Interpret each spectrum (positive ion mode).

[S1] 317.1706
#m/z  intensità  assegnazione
84.081  43  C5H10N+
86.097  70  C5H12N+
129.102  65  C6H13N2O+ (loss of C8H12O5)
130.050  24
147.076  30
157.133  20
186.100  99
209.092  28
230.089  91
245.113  1000  C10H17N2O5+ (loss of C4H8O)
317.170  154  C14H25N2O6+ (precursor)
Interpretation: Ion C14H25N2O6+, likely [M+H]+ of C14H24N2O6; structure open. Likely class: Carboxylic acids and derivatives. Estimated probability 0.72. Elutes at 54 s.

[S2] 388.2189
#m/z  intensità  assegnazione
83.061  184  C4H7N2+
84.045  445  C4H6NO+
84.081  346  C5H10N+
85.029  104  C4H5O2+
86.097  838  C5H12N+
101.071  210  C4H9N2O+
102.055  94  C4H8NO2+
127.039  80  C6H7O3+
129.066  246  C5H9N2O2+
129.102  517  C6H13N2O+
130.050  700  C5H8NO3+
131.118  126  C6H15N2O+
141.055  52  C7H9O3+
141.066  55  C6H9N2O2+
143.118  100  C7H15N2O+
147.076  1000  C5H11N2O3+
157.134  65  C8H17N2O+
159.065  90  C7H11O4+
169.133  62  C9H17N2O+
171.113  67  C8H15N2O2+
177.076  53  C7H13O5+
196.145  614  C10H18N3O+ (loss of C6H12N2O5)
197.128  444  C10H17N2O2+ (loss of C6H13N3O4)
200.103  80  C8H14N3O3+ (loss of C8H16N2O3)
204.098  84  C7H14N3O4+ (loss of C9H16N2O2)
214.155  261  C10H20N3O2+ (loss of C6H10N2O4)
224.139  264  C11H18N3O2+ (loss of C5H12N2O4)
225.123  135  C11H17N2O3+ (loss of C5H13N3O3)
228.134  74  C10H18N3O3+ (loss of C6H12N2O3)
239.150  73
240.097  57  C10H14N3O4+ (loss of C6H16N2O2)
240.134  55  C11H18N3O3+ (loss of C5H12N2O3)
242.150  285  C11H20N3O3+ (loss of C5H10N2O3)
257.124  55  C10H17N4O4+ (loss of C6H13NO2)
260.160  77  C11H22N3O4+ (loss of C5H8N2O2)
370.208  267  C16H28N5O5+ (loss of H2O)
Interpretation: Ion C16H30N5O6+, likely [M+H]+ of C16H29N5O6; structure open. Likely class: Polypeptides. Estimated probability 0.99. Elutes at 55 s.
Chance of each structure for C16H29N5O6 [M+H]+: Gln-Leu-Gln, CC(C)CC(NC(=O)C(N)CCC(N)=O)C(=O)NC(CCC(N)=O)C(=O)O (0.43); Gln-Ile-Gln, CCC(C)C(NC(=O)C(N)CCC(N)=O)C(=O)NC(CCC(N)=O)C(=O)O (0.06); other (0.51)

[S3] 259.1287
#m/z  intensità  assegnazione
84.045  7
84.081  12  C5H10N+ (loss of C6H9NO5)
86.097  30  C5H12N+ (loss of C6H7NO5)
110.060  5
127.050  9
129.102  9
137.071  8
138.055  7
149.071  6
151.087  15  C8H11N2O+ (loss of C3H8O4)
153.066  5
163.086  13  C9H11N2O+ (loss of C2H8O4)
166.073  5
170.081  15  C8H12NO3+ (loss of C3H7NO2)
181.097  6
183.076  7
184.084  145  C8H12N2O3+•
185.092  31  C8H13N2O3+ (loss of C3H6O2)
196.084  6
199.108  10
208.084  11
211.108  12  C10H15N2O3+ (loss of CH4O2)
212.079  32  C9H12N2O4+•
213.087  84  C9H13N2O4+ (loss of C2H6O)
214.094  8
223.108  52  C11H15N2O3+ (loss of 2 H2O)
226.094  6
241.118  13  C11H17N2O4+ (loss of H2O)
244.105  251  C10H16N2O5+•
259.129  1000  C11H19N2O5+ (precursor)
Interpretation: Ion C11H19N2O5+, likely [M+H]+ of C11H18N2O5; structure open. Estimated probability 0.99. Elutes at 56 s.
Chance of each structure for C11H18N2O5 [M+H]+: aplysiapalythine C, CN=C1CC(O)(CO)CC(NCC(=O)O)=C1OC (0.29); COC1=C(NC=C(O)CO)CC(O)(CO)CC1=N (in silico) (0.06); other (0.65)

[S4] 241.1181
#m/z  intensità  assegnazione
84.081  24
120.081  21
136.063  48
148.063  29
149.071  217  C8H9N2O+ (loss of C3H8O3)
151.039  25
151.087  256  C8H11N2O+ (loss of C3H6O3)
163.087  443  C9H11N2O+ (loss of C2H6O3)
166.074  60
176.058  43
179.069  26
181.097  112  C9H13N2O2+ (loss of C2H4O2)
208.084  268  C10H12N2O3+•
211.108  111  C10H15N2O3+ (loss of CH2O)
223.108  1000  C11H15N2O3+ (loss of H2O)
241.119  141  C11H17N2O4+ (precursor)
Interpretation: Ion C11H17N2O4+, likely [M+H]+ of C11H16N2O4; structure open. Likely class: Benzene and substituted derivatives. Estimated probability 0.99. Elutes at 57 s.

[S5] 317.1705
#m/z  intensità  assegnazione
84.081  37
86.097  44  C5H12N+
129.102  36
130.050  29
143.118  25
147.076  35
186.100  106
209.092  27
230.090  97
245.113  1000  C10H17N2O5+ (loss of C4H8O)
317.171  159  C14H25N2O6+ (precursor)
Interpretation: Ion C14H25N2O6+, likely [M+H]+ of C14H24N2O6; structure open. Likely class: Carboxylic acids and derivatives. Estimated probability 0.72. Elutes at 60 s.

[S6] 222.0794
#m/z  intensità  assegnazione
75.027  23
82.066  69  C5H8N+ (loss of C3H8O4S)
87.027  30
102.055  189  C4H8NO2+ (loss of C4H8O2S)
104.053  32
128.071  445  C6H10NO2+ (loss of C2H6O2S)
130.069  97  C6H12NS+ (loss of C2H4O4)
133.032  324  C5H9O2S+ (loss of C3H7NO2)
176.074  1000  C7H14NO2S+ (loss of CH2O2)
204.085  20
222.079  106  C8H16NO4S+ (precursor)
Interpretation: Ion C8H16NO4S+, likely [M+H]+ of C8H15NO4S; structure open. Likely class: Carboxylic acids and derivatives. Estimated probability 0.98. Elutes at 60 s.
Chance of each structure for C8H15NO4S [M+H]+: 2-(1-carboxyethylamino)-4-methylsulfanylbutanoic acid, CSCCC(NC(C)C(=O)O)C(=O)O (0.49); other (0.51)

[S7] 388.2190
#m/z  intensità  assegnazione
83.061  200  C4H7N2+
84.045  421  C4H6NO+
84.081  190  C5H10N+
85.029  32
86.097  593  C5H12N+
101.071  206  C4H9N2O+
102.055  93  C4H8NO2+
129.066  178  C5H9N2O2+
129.102  290  C6H13N2O+
130.050  714  C5H8NO3+
131.118  68  C6H15N2O+
141.066  76  C6H9N2O2+
143.118  65  C7H15N2O+
147.076  1000  C5H11N2O3+
157.134  37
169.134  57  C9H17N2O+
171.113  42  C8H15N2O2+
196.144  665  C10H18N3O+ (loss of C6H12N2O5)
197.128  424  C10H17N2O2+ (loss of C6H13N3O4)
200.103  68  C8H14N3O3+ (loss of C8H16N2O3)
201.087  31
214.155  294  C10H20N3O2+ (loss of C6H10N2O4)
218.113  38
224.139  325  C11H18N3O2+ (loss of C5H12N2O4)
225.123  105  C11H17N2O3+ (loss of C5H13N3O3)
228.134  33
239.150  38
240.099  32
240.134  43  C11H18N3O3+ (loss of C5H12N2O3)
242.150  220  C11H20N3O3+ (loss of C5H10N2O3)
257.124  35
258.108  32
260.160  64  C11H22N3O4+ (loss of C5H8N2O2)
353.181  37
370.208  325  C16H28N5O5+ (loss of H2O)
371.191  46
Interpretation: Ion C16H30N5O6+, likely [M+H]+ of C16H29N5O6; structure open. Likely class: Polypeptides. Estimated probability 1.00. Elutes at 61 s.
Chance of each structure for C16H29N5O6 [M+H]+: Gln-Leu-Gln, CC(C)CC(NC(=O)C(N)CCC(N)=O)C(=O)NC(CCC(N)=O)C(=O)O (0.43); Gln-Ile-Gln, CCC(C)C(NC(=O)C(N)CCC(N)=O)C(=O)NC(CCC(N)=O)C(=O)O (0.06); other (0.51)

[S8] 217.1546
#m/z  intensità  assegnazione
79.055  66  C6H7+ (loss of C4H14N2O3)
81.034  225  C5H5O+ (loss of C5H16N2O2)
81.070  102  C6H9+ (loss of C4H12N2O3)
83.050  96  C5H7O+ (loss of C5H14N2O2)
84.045  104  C4H6NO+ (loss of C6H15NO2)
84.081  800  C5H10N+ (loss of C5H11NO3)
86.097  685  C5H12N+ (loss of C5H9NO3)
91.055  66  C7H7+ (loss of C3H14N2O3)
93.070  118  C7H9+ (loss of C3H12N2O3)
95.049  93  C6H7O+ (loss of C4H14N2O2)
95.086  178  C7H11+ (loss of C3H10N2O3)
97.065  114  C6H9O+ (loss of C4H12N2O2)
100.112  67  C6H14N+ (loss of C4H7NO3)
105.070  83  C8H9+ (loss of C2H12N2O3)
107.086  121  C8H11+ (loss of C2H10N2O3)
109.065  72  C7H9O+ (loss of C3H12N2O2)
109.102  318  C8H13+ (loss of C2H8N2O3)
111.044  68  C6H7O2+ (loss of C4H14N2O)
111.081  72  C7H11O+ (loss of C3H10N2O2)
113.060  70  C6H9O2+ (loss of C4H12N2O)
114.055  128  C5H8NO2+ (loss of C5H13NO)
115.087  72  C5H11N2O+ (loss of C5H10O2)
116.071  87  C5H10NO2+ (loss of C5H11NO)
118.087  885  C5H12NO2+ (loss of C5H9NO)
120.081  73  C8H10N+ (loss of C2H11NO3)
123.081  69  C8H11O+ (loss of C2H10N2O2)
129.102  294  C6H13N2O+ (loss of C4H8O2)
130.086  123  C6H12NO2+ (loss of C4H9NO)
137.060  67
137.096  244  C9H13O+ (loss of CH8N2O2)
146.118  109  C7H16NO2+ (loss of C3H5NO)
154.123  363  C9H16NO+ (loss of CH5NO2)
155.107  89  C9H15O2+ (loss of CH6N2O)
171.149  503  C9H19N2O+ (loss of CH2O2)
199.111  67
217.153  1000  C10H21N2O3+ (precursor)
Interpretation: Ion C10H21N2O3+, likely [M+H]+ of C10H20N2O3; structure open. Likely class: Carboxylic acids and derivatives. Estimated probability 0.95. Elutes at 61 s.

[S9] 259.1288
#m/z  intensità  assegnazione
81.034  30  C5H5O+ (loss of C6H14N2O4)
84.045  108  C4H6NO+ (loss of C7H13NO4)
84.081  105  C5H10N+ (loss of C6H9NO5)
86.097  263  C5H12N+ (loss of C6H7NO5)
95.050  17  C6H7O+ (loss of C5H12N2O4)
99.044  17  C5H7O2+ (loss of C6H12N2O3)
101.071  19  C4H9N2O+ (loss of C7H10O4)
102.055  26  C4H8NO2+ (loss of C7H11NO3)
112.076  21  C6H10NO+ (loss of C5H9NO4)
113.035  44  C4H5N2O2+ (loss of C7H14O3)
116.071  19  C5H10NO2+ (loss of C6H9NO3)
127.050  240  C5H7N2O2+ (loss of C6H12O3)
129.065  17  C5H9N2O2+ (loss of C6H10O3)
129.102  96  C6H13N2O+ (loss of C5H6O4)
130.050  26  C5H8NO3+ (loss of C6H11NO2)
130.086  33  C6H12NO2+ (loss of C5H7NO3)
138.055  60  C7H8NO2+ (loss of C4H11NO3)
143.118  22  C7H15N2O+ (loss of C4H4O4)
146.081  33  C6H12NO3+ (loss of C5H7NO2)
146.118  31  C7H16NO2+ (loss of C4H3NO3)
147.112  20  C6H15N2O2+ (loss of C5H4O3)
151.086  17  C8H11N2O+ (loss of C3H8O4)
170.027  20
175.120  36
184.084  133  C8H12N2O3+•
185.092  31  C8H13N2O3+ (loss of C3H6O2)
187.108  17  C8H15N2O3+ (loss of C3H4O2)
197.129  35  C10H17N2O2+ (loss of CH2O3)
199.107  17  C9H15N2O3+ (loss of C2H4O2)
212.079  30  C9H12N2O4+•
213.087  75  C9H13N2O4+ (loss of C2H6O)
216.032  17
223.108  48  C11H15N2O3+ (loss of 2 H2O)
241.117  29
244.105  235  C10H16N2O5+•
259.129  1000  C11H19N2O5+ (precursor)
Interpretation: Ion formula C11H19N2O5+; adduct and structure open. Possibly formed in the source. Estimated probability 0.99. Elutes at 62 s.

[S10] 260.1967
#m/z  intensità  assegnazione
83.061  27
84.045  91  C4H6NO+ (loss of C8H20N2O2)
84.081  1000  C5H10N+ (loss of C7H16N2O3)
86.097  610  C5H12N+ (loss of C7H14N2O3)
101.108  41  C5H13N2+ (loss of C7H13NO3)
115.087  30
120.081  20
129.102  304  C6H13N2O+ (loss of C6H13NO2)
130.050  211  C5H8NO3+ (loss of C7H18N2)
130.086  107  C6H12NO2+ (loss of C6H14N2O)
132.102  30
143.118  230  C7H15N2O+ (loss of C5H11NO2)
147.076  360  C5H11N2O3+ (loss of C7H15N)
147.113  190  C6H15N2O2+ (loss of C6H11NO)
157.134  109  C8H17N2O+ (loss of C4H9NO2)
171.113  55  C8H15N2O2+ (loss of C4H11NO)
182.081  30
185.128  39
197.128  48  C10H17N2O2+ (loss of C2H9NO)
214.107  25
242.150  59
243.134  40
243.170  153  C12H23N2O3+ (loss of NH3)
245.108  23
260.197  300  C12H26N3O3+ (precursor)
Interpretation: Ion C12H26N3O3+, likely [M+H]+ of C12H25N3O3; structure open. Likely class: Carboxylic acids and derivatives. Estimated probability 0.97. Elutes at 62 s.
Chance of each structure for C12H25N3O3 [M+H]+: leucyllysine, CC(C)CC(N)C(=O)NC(CCCCN)C(=O)O (0.13); isoleucyl-lysine, CCC(C)C(N)C(=O)NC(CCCCN)C(=O)O (0.04); other (0.83)

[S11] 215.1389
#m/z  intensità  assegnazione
81.034  234  C5H5O+ (loss of C5H14N2O2)
84.081  21
86.097  69  C5H12N+ (loss of C5H7NO3)
116.071  1000  C5H10NO2+ (loss of C5H9NO)
129.102  22
215.139  159  C10H19N2O3+ (precursor)
Interpretation: Ion formula C10H19N2O3+; adduct and structure open. Likely class: Carboxylic acids and derivatives. Possibly formed in the source. Estimated probability 1.00. Elutes at 63 s.

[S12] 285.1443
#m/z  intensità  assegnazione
138.055  13  C7H8NO2+ (loss of C6H13NO3)
179.081  7  C9H11N2O2+ (loss of C4H10O3)
195.113  22  C10H15N2O2+ (loss of C3H6O3)
197.092  357  C9H13N2O3+ (loss of C4H8O2)
224.115  10
226.131  159  C11H18N2O3+•
239.103  20  C11H15N2O4+ (loss of C2H6O)
241.082  215  C10H13N2O5+ (loss of C3H8)
267.134  9  C13H19N2O4+ (loss of H2O)
270.121  167  C12H18N2O5+•
285.144  1000  C13H21N2O5+ (precursor)
Interpretation: Level 2: Palythene | C13H20N2O5 | [M+H]+ | C(=CC)NC1=C(OC)C(=NCC(=O)O)CC(O)(CO)C1 Could also be CCC=NC1=C(OC)C(=NCC(=O)O)CC(O)(CO)C1. Elutes at 63 s.

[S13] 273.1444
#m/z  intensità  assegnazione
84.045  50  C4H6NO+ (loss of C8H15NO4)
84.081  75  C5H10N+ (loss of C7H11NO5)
86.097  124  C5H12N+ (loss of C7H9NO5)
114.055  148  C5H8NO2+ (loss of C7H13NO3)
129.102  68  C6H13N2O+ (loss of C6H8O4)
174.076  1000  C7H12NO4+ (loss of C5H9NO)
231.134  21
273.145  102  C12H21N2O5+ (precursor)
Interpretation: Ion C12H21N2O5+, likely [M+H]+ of C12H20N2O5; structure open. Likely class: Carboxylic acids and derivatives. Estimated probability 0.77. Elutes at 64 s.

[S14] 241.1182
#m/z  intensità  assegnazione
84.081  43  C5H10N+ (loss of C6H7NO4)
86.097  22
87.027  20
88.030  21
107.086  21
115.022  25
116.025  33
120.081  43  C8H10N+ (loss of C3H7NO4)
126.022  44
129.102  28
136.063  48
136.076  24
148.063  31
149.071  240  C8H9N2O+ (loss of C3H8O3)
151.039  56  C8H7O3+ (loss of C3H10N2O)
151.087  254  C8H11N2O+ (loss of C3H6O3)
153.066  23
163.087  474  C9H11N2O+ (loss of C2H6O3)
166.074  60
176.058  40
179.070  69  C10H11O3+ (loss of CH6N2O)
181.097  115  C9H13N2O2+ (loss of C2H4O2)
205.121  21
208.084  279  C10H12N2O3+•
211.108  98  C10H15N2O3+ (loss of CH2O)
223.108  1000  C11H15N2O3+ (loss of H2O)
241.119  147  C11H17N2O4+ (precursor)
Interpretation: Ion C11H17N2O4+, likely [M+H]+ of C11H16N2O4; structure open. Likely class: Benzene and substituted derivatives. Estimated probability 0.98. Elutes at 65 s.

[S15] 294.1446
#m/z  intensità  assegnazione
84.045  96  C4H6NO+
84.081  1000  C5H10N+
86.097  62  C5H12N+
101.071  31  C4H9N2O+ (loss of C10H11NO3)
101.108  44  C5H13N2+ (loss of C9H7NO4)
103.054  24
120.081  919  C8H10N+ (loss of C6H10N2O4)
127.032  24
128.040  57
129.102  292  C6H13N2O+ (loss of C8H7NO3)
130.050  387  C5H8NO3+ (loss of C9H12N2O)
130.086  55  C6H12NO2+ (loss of C8H8N2O2)
131.049  30  C9H7O+ (loss of C5H13N3O3)
147.076  535  C5H11N2O3+ (loss of C9H9NO)
147.113  89  C6H15N2O2+ (loss of C8H5NO2)
165.102  49  C9H13N2O+ (loss of C5H7NO3)
221.117  31
277.118  67  C14H17N2O4+ (loss of NH3)
277.154  88
294.142  131  C14H20N3O4+ (precursor)
Interpretation: [M+H]+ of C14H19N3O4. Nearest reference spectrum Phe-Gln, c1cccc(CC(N)C(=O)NC(CCC(N)=O)C(=O)O)c1; the fit is partial, so an isomer is as likely. Elutes at 66 s.

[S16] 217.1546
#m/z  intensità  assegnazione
79.055  24
81.034  45  C5H5O+ (loss of C5H16N2O2)
81.070  39  C6H9+ (loss of C4H12N2O3)
83.050  38  C5H7O+ (loss of C5H14N2O2)
84.045  31
84.081  129  C5H10N+ (loss of C5H11NO3)
86.097  265  C5H12N+ (loss of C5H9NO3)
93.070  43  C7H9+ (loss of C3H12N2O3)
95.050  42  C6H7O+ (loss of C4H14N2O2)
95.086  50  C7H11+ (loss of C3H10N2O3)
97.065  34
99.044  26
100.076  24
105.070  30
107.086  47  C8H11+ (loss of C2H10N2O3)
109.065  28
109.102  143  C8H13+ (loss of C2H8N2O3)
111.044  28
113.060  29
114.055  25
115.087  100  C5H11N2O+ (loss of C5H10O2)
116.071  37
118.086  929  C5H12NO2+ (loss of C5H9NO)
119.086  23
120.081  38  C8H10N+ (loss of C2H11NO3)
129.102  71  C6H13N2O+ (loss of C4H8O2)
130.086  23
137.096  97  C9H13O+ (loss of CH8N2O2)
143.034  40
146.117  51  C7H16NO2+ (loss of C3H5NO)
154.122  39  C9H16NO+ (loss of CH5NO2)
155.107  44  C9H15O2+ (loss of CH6N2O)
171.117  24
171.149  537  C9H19N2O+ (loss of CH2O2)
199.144  54  C10H19N2O2+ (loss of H2O)
217.154  1000  C10H21N2O3+ (precursor)
Interpretation: Ion C10H21N2O3+, likely [M+H]+ of C10H20N2O3; structure open. Likely class: Carboxylic acids and derivatives. Estimated probability 0.96. Elutes at 67 s.

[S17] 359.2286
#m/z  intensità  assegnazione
84.045  188  C4H6NO+
84.081  237  C5H10N+
86.097  771  C5H12N+
101.071  61  C4H9N2O+
112.087  70  C5H10N3+
115.087  42  C5H11N2O+
116.071  38
129.102  284  C6H13N2O+
130.050  686  C5H8NO3+
133.061  30
140.082  34
141.102  29
147.076  1000  C5H11N2O3+
157.109  40  C6H13N4O+
161.092  25
171.149  41  C9H19N2O+ (loss of C7H12N2O4)
175.119  39
183.125  70  C8H15N4O+ (loss of C8H16O4)
183.149  37
185.165  383  C10H21N2O+ (loss of C6H10N2O4)
186.100  31
187.107  24
199.181  67  C11H23N2O+ (loss of C5H8N2O4)
211.119  26
213.160  100  C11H21N2O2+ (loss of C5H10N2O3)
225.171  45  C11H21N4O+ (loss of C5H10O4)
227.139  124  C11H19N2O3+ (loss of C5H12N2O2)
229.129  42
245.111  45
246.154  120
260.160  32
271.129  103  C12H19N2O5+ (loss of C4H12N2)
288.203  47
300.166  54
342.213  72
344.157  41
Interpretation: Ion C16H31N4O5+, likely [M+H]+ of C16H30N4O5; structure open. Likely class: Polypeptides. Estimated probability 0.97. Elutes at 68 s.

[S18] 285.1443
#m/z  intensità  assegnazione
138.055  14  C7H8NO2+ (loss of C6H13NO3)
195.113  24  C10H15N2O2+ (loss of C3H6O3)
197.092  356  C9H13N2O3+ (loss of C4H8O2)
224.115  8
226.131  161  C11H18N2O3+•
239.103  21  C11H15N2O4+ (loss of C2H6O)
241.082  217  C10H13N2O5+ (loss of C3H8)
267.133  10  C13H19N2O4+ (loss of H2O)
270.121  176  C12H18N2O5+•
285.144  1000  C13H21N2O5+ (precursor)
Interpretation: C13H20N2O5, seen as [M+H]+. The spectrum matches Palythene, CC=CNC1=C(OC)C(=NCC(=O)O)CC(O)(CO)C1 (MSI level 2). Could also be CCC=NC1=C(OC)C(=NCC(=O)O)CC(O)(CO)C1. Elutes at 69 s.

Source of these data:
Source given for the study: environmental samples
Acquired on: Q Exactive
Method: IODA acquisition, positive mode
Material: seawater dissolved organic matter
Study: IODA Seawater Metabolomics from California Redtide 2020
